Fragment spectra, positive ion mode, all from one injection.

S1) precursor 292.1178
73.0654:38 85.0290:163[C4H5O2+] 86.0605:39 86.0970:105[C5H12N+] 91.0548:68[C7H7+] 93.0704:24 95.0496:31 99.0445:27 103.0547:34 105.0703:355[C8H9+] 106.0735:36 109.0290:36 113.0237:916[C5H5O3+] 115.0393:131[C5H7O3+] 120.0811:999[C8H10N+] 121.0652:38 121.0843:36 127.0392:50[C6H7O3+] 128.1072:104[C7H14NO+] 132.0892:26 141.0910:99[C8H13O2+] 146.1177:82 147.0442:63[C9H7O2+] 159.0655:32 172.0755:34 173.0599:37 180.1022:34 185.0811:78[C9H13O4+] 190.1225:54[C12H16NO+] 200.0704:74[C12H10NO2+] 232.0969:632[C13H14NO3+] 232.1305:40 246.1121:44[C14H16NO3+] 257.1382:43 264.0585:82 292.1185:101[C15H18NO5+ precursor]
Assignment: Likely formula C15H17NO5 ([M+H]+, ion C15H18NO5+). (p = 0.91). Observed at 10.1 min.
Chance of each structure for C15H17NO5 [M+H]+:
  COC(=O)C=CC(=O)NC(Cc1ccccc1)C(=O)OC (in silico): 0.13
  other: 0.87

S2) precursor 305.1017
73.0654:85[C4H9O+] 78.0470:24 79.0549:31 95.0496:17 101.0601:152[C5H9O2+] 103.0546:24 105.0703:975[C8H9+] 106.0417:33 111.0444:21 136.0394:60 157.0647:33 165.0659:29 167.0340:75[C8H7O4+] 183.1018:23 185.0595:30 188.0467:29 189.0546:113[C11H9O3+] 189.0906:17 203.0700:21 206.0573:29 213.0546:40[C13H9O3+] 217.0859:112[C13H13O3+] 227.0700:37 230.0574:59 231.0651:124[C13H11O4+] 241.0494:119[C14H9O4+] 244.0729:18 245.0808:761[C14H13O4+] 255.0651:29 258.0522:20 273.0757:999[C15H13O5+] 274.9985:29 275.0547:18 287.0904:119 290.0787:20 305.1019:394[C16H17O6+ precursor]
Assignment: The ion is C16H17O6+. (p = 1.00). Observed at 10.6 min.

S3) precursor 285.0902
72.0815:15 79.0548:15 81.0705:21 83.0498:14 86.0969:40 91.0547:23 93.0703:18 95.0495:20 95.0860:18 97.0652:12 105.0703:61[C8H9+] 107.0858:15 111.0445:40[C6H7O2+] 119.0494:26 119.0855:12 121.1013:11 123.0807:14 126.0549:12 129.9960:41[C4H4NO2S+] 130.0650:11 133.1012:13 135.0807:14 138.0550:32 153.9958:13 161.1325:11 171.0223:221[C6H7N2O2S+] 172.0063:999[C6H6NO3S+] 173.9856:48[C5H4NO4S+] 183.0223:328[C7H7N2O2S+] 197.0383:28 214.0530:30 225.0693:16 225.0912:13 239.0849:716[C11H15N2O2S+] 253.0856:20 270.0520:15
Assignment: Likely formula C12H16N2O4S ([M+H]+, ion C12H17N2O4S+). (p = 0.91). Observed at 10.5 min.

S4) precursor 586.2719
70.0658:999[C4H8N+] 72.0815:32 84.0450:107[C4H6NO+] 86.0970:83[C5H12N+] 102.0554:141[C4H8NO2+] 105.0704:15 120.0810:28 127.0867:35 129.0659:16 132.1019:26 144.0656:27 155.0816:79[C7H11N2O2+] 183.1131:18 183.1491:10 187.0720:11 197.1286:61[C10H17N2O2+] 225.1235:20 231.1132:12 241.1187:12 243.1341:55[C11H19N2O4+] 256.1297:27 269.1132:277[C12H17N2O5+] 284.1241:177[C12H18N3O5+] 326.1348:168[C14H20N3O6+] 397.2080:10 415.2199:30 427.1827:10 455.1777:50[C19H27N4O9+] 540.2815:17
Assignment: Likely formula C25H39N5O11 ([M+H]+, ion C25H40N5O11+). (p = 0.97). Observed at 10.1 min.

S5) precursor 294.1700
70.0658:58[C4H8N+] 71.0861:32 86.0970:201[C5H12N+] 91.0547:174[C7H7+] 95.0496:32 103.0546:42[C8H7+] 105.0339:40 105.0703:149[C8H9+] 115.0391:23 119.0494:727[C8H7O+] 120.0810:768[C8H10N+] 121.0651:37 123.0920:33 136.0758:805[C8H10NO+] 146.1175:25 147.0441:29 151.0867:45 164.0706:676[C9H10NO2+] 165.0550:34 169.0971:25 178.0334:25 178.0863:999[C10H12NO2+] 179.0818:82 180.1019:154[C10H14NO2+] 182.0813:186[C9H12NO3+] 197.0923:64 202.0859:23 206.0812:467[C11H12NO3+] 224.0913:57[C11H14NO4+] 234.0846:32 234.1488:141[C14H20NO2+] 248.1399:320 252.1592:174[C14H22NO3+] 253.1623:32 276.1346:64 294.1724:85[C16H24NO4+ precursor]
Assignment: The ion is C16H24NO4+. Likely class: Carboxylic acids and derivatives. (p = 1.00). Observed at 10.4 min.

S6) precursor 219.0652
73.0654:27 91.0547:76[C7H7+] 101.0601:19 103.0546:31[C8H7+] 105.0703:25[C8H9+] 107.0495:19[C7H7O+] 115.0545:16[C9H7+] 117.0701:12[C9H9+] 119.0494:13[C8H7O+] 120.0811:10 121.0286:35[C7H5O2+] 121.0650:8 125.0236:12[C6H5O3+] 129.0701:7 131.0492:22[C9H7O+] 131.0856:13[C10H11+] 132.0571:11 135.0442:7 135.0805:32[C9H11O+] 145.0648:14[C10H9O+] 145.1012:12 147.0441:8 148.0518:12 149.0598:8 155.0855:7 159.0442:7 159.0804:17 160.0521:10 163.0753:43[C10H11O2+] 167.0339:129[C8H7O4+] 173.0596:11 173.0958:12 176.0467:19 177.0548:13[C10H9O3+] 191.0703:273[C11H11O3+] 219.0652:999[C12H11O4+ precursor]
Assignment: The ion is C12H11O4+. (p = 1.00). Observed at 10.2 min.

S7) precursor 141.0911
71.0499:66[C4H7O+] 73.0291:16 73.0655:35 79.0549:55[C6H7+] 81.0342:263[C5H5O+] 81.0705:197[C6H9+] 83.0497:12 85.0290:26 85.0654:20 87.0447:22 91.0548:15 93.0704:101[C7H9+] 94.0419:151[C6H6O+•] 95.0497:51[C6H7O+] 95.0861:999[C7H11+] 97.0653:19 99.0445:64[C5H7O2+] 99.0809:24 105.0702:13 109.0288:16 113.0601:16 115.0545:23 116.9723:12 123.0443:17 123.0807:106[C8H11O+] 141.0915:80[C8H13O2+ precursor]
Assignment: The ion is C8H13O2+. (p = 1.00). Observed at 10.3 min.

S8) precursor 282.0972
86.0608:16 89.0239:16 91.0547:25 98.0241:32 103.0546:82[C8H7+] 105.0703:52[C8H9+] 107.0495:22 119.0493:18 120.0810:999[C8H10N+] 126.0551:15 129.0702:23 130.0501:26 130.0651:23 131.0492:36 144.0809:28 145.0648:20 146.0600:18 148.0757:25 157.0648:84[C11H9O+] 165.1024:15 166.0861:44[C9H12NO2+] 172.0757:136[C11H10NO+] 173.0598:19 182.0600:90[C12H8NO+] 190.0863:185[C11H12NO2+] 193.0975:24 200.0706:282[C12H10NO2+] 200.1280:63 201.0546:33 218.0812:417[C12H12NO3+] 236.0916:299[C12H14NO4+] 241.1045:86 246.0760:81[C13H12NO4+] 250.1279:15 254.1391:17 264.0865:45[C13H14NO5+]
Assignment: Likely formula C13H15NO6 ([M+H]+, ion C13H16NO6+). (p = 0.99). Observed at 10.0 min.
Chance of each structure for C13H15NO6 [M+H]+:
  O=C(O)CC(O)C(=O)NC(Cc1ccccc1)C(=O)O (in silico): 0.15
  O=C(CC(O)C(=O)O)NC(Cc1ccccc1)C(=O)O (in silico): 0.07
  other: 0.78

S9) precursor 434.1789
72.0815:16[C4H10N+] 81.0706:16[C6H9+] 84.0449:12[C4H6NO+] 86.0970:63[C5H12N+] 88.0221:11 88.0398:14[C3H6NO2+] 91.0547:19[C7H7+] 95.0496:20[C6H7O+] 95.0860:18[C7H11+] 97.1019:14[C7H13+] 105.0703:65[C8H9+] 107.0860:12[C8H11+] 120.0811:28[C8H10N+] 121.0650:16[C8H9O+] 124.0395:67[C6H6NO2+] 125.0965:13[C8H13O+] 128.1072:13[C7H14NO+] 130.0651:12[C9H8N+] 134.0272:99 173.0964:12[C12H13O+] 178.0845:18[C8H13NNaO2+] 224.0895:64[C9H15NNaO4+] 232.0966:36[C13H14NO3+] 245.0783:36[C12H14NaO4+] 261.0733:26[C12H14NaO5+] 286.1048:51[C14H17NNaO4+] 300.1208:23[C15H19NNaO4+] 303.1074:13[C13H19O8+] 340.1520:24[C18H23NNaO4+] 359.1463:41[C18H24NaO6+] 372.1779:158[C19H27NNaO5+] 373.1133:12 388.1730:141[C19H27NNaO6+] 402.1490:17 416.1692:96[C20H27NNaO7+] 434.1794:999[C20H29NNaO8+ precursor]
Assignment: Likely formula C20H29NO8 ([M+Na]+, ion C20H29NNaO8+). (p = 0.95). Observed at 10.4 min.

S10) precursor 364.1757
84.0450:12 95.0860:10 105.0702:73[C8H9+] 106.0735:40 120.0810:17 121.0650:14 123.0805:10 138.0914:11 163.0753:116[C10H11O2+] 179.0378:11 191.0703:575[C11H11O3+] 230.1177:19 232.0968:999[C13H14NO3+] 300.1589:14 318.1699:222[C18H24NO4+] 328.1539:13 346.1656:13 364.1758:290[C19H26NO6+ precursor]
Assignment: The ion is C19H26NO6+. (p = 0.99). Observed at 9.9 min.
Chance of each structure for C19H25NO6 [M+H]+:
  CC=CC=CC=CC(O)=C1C(=O)C(CC(O)(C(=O)O)C(C)C)N(C)C1=O (in silico): 0.12
  other: 0.88

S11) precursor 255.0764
154.0652:26 181.0761:259[C12H9N2+] 182.0602:17 209.0709:62[C13H9N2O+] 227.0816:999[C13H11N2O2+] 255.0765:723[C14H11N2O3+ precursor]
Assignment: The ion is C14H11N2O3+. (p = 1.00). Observed at 10.5 min.

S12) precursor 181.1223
70.0658:42 71.0862:329[C5H11+] 79.0549:63[C6H7+] 81.0341:999[C5H5O+] 81.0705:65[C6H9+] 82.0419:28 83.0497:167[C5H7O+] 85.0290:48[C4H5O2+] 86.0970:125 91.0547:32 93.0704:104[C7H9+] 95.0496:187[C6H7O+] 95.0859:37 97.0653:31 105.0703:30 107.0859:89[C8H11+] 109.0287:40[C6H5O2+] 110.0365:30 111.0444:168[C6H7O2+] 113.0712:77 116.9721:89 121.0651:77[C8H9O+] 121.0844:89 121.1014:106[C9H13+] 123.0807:32 125.0599:63[C7H9O2+] 135.0806:37 135.1168:50[C10H15+] 139.0752:33 145.1012:33 152.0832:49 153.1387:26 163.1117:35 166.0777:30 171.0651:82 181.1224:232[C11H17O2+ precursor]
Assignment: Level 4: C11H17O2+. Observed at 10.4 min.

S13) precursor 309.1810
79.0549:16 81.0706:19 91.0548:29 93.0704:18 95.0861:14 101.0602:15 105.0703:52[C8H9+] 107.0496:15 107.0859:14 109.0651:16 119.0858:17 120.0812:14 121.1013:15 131.0856:22 133.1014:19 134.0602:27 136.0394:17 146.0603:51[C9H8NO+] 147.0916:90[C9H11N2+] 161.1075:99[C10H13N2+] 164.0705:27 165.1023:31 175.0867:61[C10H11N2O+] 189.1027:52[C11H13N2O+] 193.0981:39 203.0824:27 207.1130:124[C11H15N2O2+] 217.0975:118 221.0925:23 235.1079:999[C12H15N2O3+] 250.1230:18 253.1184:180[C12H17N2O4+] 263.1370:14 277.1552:23 291.1702:144[C16H23N2O3+] 309.1793:354[C16H25N2O4+ precursor]
Assignment: Likely formula C16H24N2O4 ([M+H]+, ion C16H25N2O4+). (p = 0.72). Observed at 10.6 min.

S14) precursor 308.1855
79.0549:52[C6H7+] 81.0705:25[C6H9+] 83.0497:45[C5H7O+] 86.0970:224[C5H12N+] 91.0548:119[C7H7+] 93.0704:83[C7H9+] 95.0497:19[C6H7O+] 105.0703:550[C8H9+] 107.0131:19 107.0496:27[C7H7O+] 107.0859:103[C8H11+] 120.0812:20 121.0651:24[C8H9O+] 121.1015:66[C9H13+] 129.0702:14[C10H9+] 131.0857:582[C10H11+] 132.1022:19[C6H14NO2+] 133.1013:95[C10H13+] 136.0758:34 149.0962:908[C10H13O+] 159.0804:18[C11H11O+] 164.0705:14 177.0911:999[C11H13O2+] 218.0452:19 236.0553:19 262.1800:87[C16H24NO2+] 290.1752:14[C17H24NO3+] 308.1872:39[C17H26NO4+ precursor]
Assignment: [M+H]+, C17H25NO4, CCC(C)C(NC(=O)C1=CC(C)CC2C(=O)CCC12)C(=O)O, C-7-methyl substituted CFA-Ile [level 2] Regioisomers cannot be ruled out by MS2. Observed at 10.2 min.

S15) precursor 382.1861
81.0705:134[C6H9+] 88.0399:166[C3H6NO2+] 91.0547:151[C7H7+] 93.0704:147[C7H9+] 95.0497:141[C6H7O+] 95.0860:321[C7H11+] 105.0703:134[C8H9+] 110.0967:224[C7H12N+] 112.0396:314[C5H6NO2+] 119.0858:142[C9H11+] 138.0187:480[C6H4NO3+] 138.0549:345[C7H8NO2+] 138.0914:489[C8H12NO+] 140.0343:180[C6H6NO3+] 143.0858:110[C11H11+] 145.1012:120[C11H13+] 154.0867:121[C8H12NO2+] 156.0656:141[C7H10NO3+] 156.1023:306[C8H14NO2+] 163.0753:411[C10H11O2+] 164.0707:136[C9H10NO2+] 174.1127:166[C8H16NO3+] 200.0917:295[C9H14NO4+] 202.1074:231[C9H16NO4+] 204.1019:189[C12H14NO2+] 220.1333:553[C13H18NO2+] 222.1124:113[C12H16NO3+] 232.0967:348[C13H14NO3+] 242.1020:274[C11H16NO5+] 243.1380:333[C16H19O2+] 250.1074:246[C13H16NO4+] 282.0971:422[C13H16NO6+] 318.1697:148[C18H24NO4+] 336.1812:149[C18H26NO5+] 346.1650:241[C19H24NO5+] 364.1755:999[C19H26NO6+]
Assignment: Likely formula C19H27NO7 ([M+H]+, ion C19H28NO7+). (p = 0.80). Observed at 10.6 min.

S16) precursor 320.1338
84.0814:88[C5H10N+] 86.0970:999[C5H12N+] 91.0548:28 105.0703:54[C8H9+] 111.0080:21 111.0445:29 117.0700:21 119.0858:70[C9H11+] 128.0344:122[C5H6NO3+] 128.1072:51[C7H14NO+] 129.0184:143[C5H5O4+] 138.0186:361[C6H4NO3+] 145.1012:56[C11H13+] 146.1176:71[C7H16NO2+] 150.0186:168[C7H4NO3+] 156.0292:262[C6H6NO4+] 163.1118:76[C11H15O+] 164.0343:40[C8H6NO3+] 168.0293:93[C7H6NO4+] 169.0497:45[C8H9O4+] 174.0398:379[C6H8NO5+] 178.0863:72[C10H12NO2+] 182.0813:71[C9H12NO3+] 191.1067:85[C12H15O2+] 196.0969:158[C10H14NO3+] 200.0917:54[C9H14NO4+] 206.0812:423[C11H12NO3+] 214.1074:160[C10H16NO4+] 215.0550:25 224.0918:456[C11H14NO4+] 242.1023:915[C11H16NO5+] 260.1129:893[C11H18NO6+] 266.1024:70[C13H16NO5+] 285.1333:60 302.1235:49[C13H20NO7+] 302.1743:29
Assignment: The ion is C13H22NO8+. (p = 0.91). Observed at 10.0 min.

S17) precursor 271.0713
71.0498:13 71.0862:59 73.0655:38 81.0705:44 83.0498:15 86.0970:25 91.0548:11 95.0497:14 95.0860:48 101.0238:26 101.0601:45 105.0703:26 111.0444:36 123.0807:26 130.0652:15 141.0912:18 157.0972:35 167.0603:29 169.0761:66[C11H9N2+] 181.0749:19 181.1338:12 183.0800:18 183.1013:12 185.0710:95[C11H9N2O+] 189.0543:13 195.0554:215[C12H7N2O+] 197.0718:21 211.0750:19 211.1114:26 213.0658:45[C12H9N2O2+] 225.1218:18 225.1592:27 229.0610:165[C12H9N2O3+] 243.0765:999[C13H11N2O3+] 253.1046:15 271.0717:886[C14H11N2O4+ precursor]
Assignment: Likely formula C14H10N2O4 ([M+H]+, ion C14H11N2O4+). (p = 0.95). Observed at 10.4 min.
Chance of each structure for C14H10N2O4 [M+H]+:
  O=C(O)c1cc2c([nH]c3ccccc32)c(C(=O)CO)n1 (in silico): 0.21
  other: 0.79

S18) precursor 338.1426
73.0655:80[C4H9O+] 79.0549:52[C6H7+] 81.0342:71[C5H5O+] 81.0580:42 81.0705:50[C6H9+] 83.0498:62[C5H7O+] 86.0971:86[C5H12N+] 86.9905:54[C3H3OS+] 91.0548:73[C7H7+] 93.0704:63[C7H9+] 94.0657:85[C6H8N+] 95.0133:170[C5H3O2+] 95.0497:273[C6H7O+] 101.0602:93[C5H9O2+] 102.0556:39 105.0703:223[C8H9+] 106.0738:41 107.0496:84[C7H7O+] 111.0444:61[C6H7O2+] 114.0374:116[C5H8NS+] 119.0164:103[C4H7O2S+] 120.0810:91[C8H10N+] 121.0651:999[C8H9O+] 140.0529:163[C7H10NS+] 146.0272:50[C5H8NO2S+] 149.0599:44[C9H9O2+] 152.0704:45[C8H10NO2+] 154.0864:104[C8H12NO2+] 192.1018:40[C11H14NO2+] 200.0741:707[C9H14NO2S+] 201.0798:52 206.0480:117[C7H12NO4S+] 231.1017:150[C14H15O3+] 266.1375:40 278.1194:45 292.1368:46[C16H22NO2S+]
Assignment: Best ion formula, uncertain: C17H24NO4S+. (p = 0.89). Observed at 10.0 min.

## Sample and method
Study organism: Streptomyces
Mass spectrometer: Q Exactive
Extract: methanol
Genotype: wild type
Study: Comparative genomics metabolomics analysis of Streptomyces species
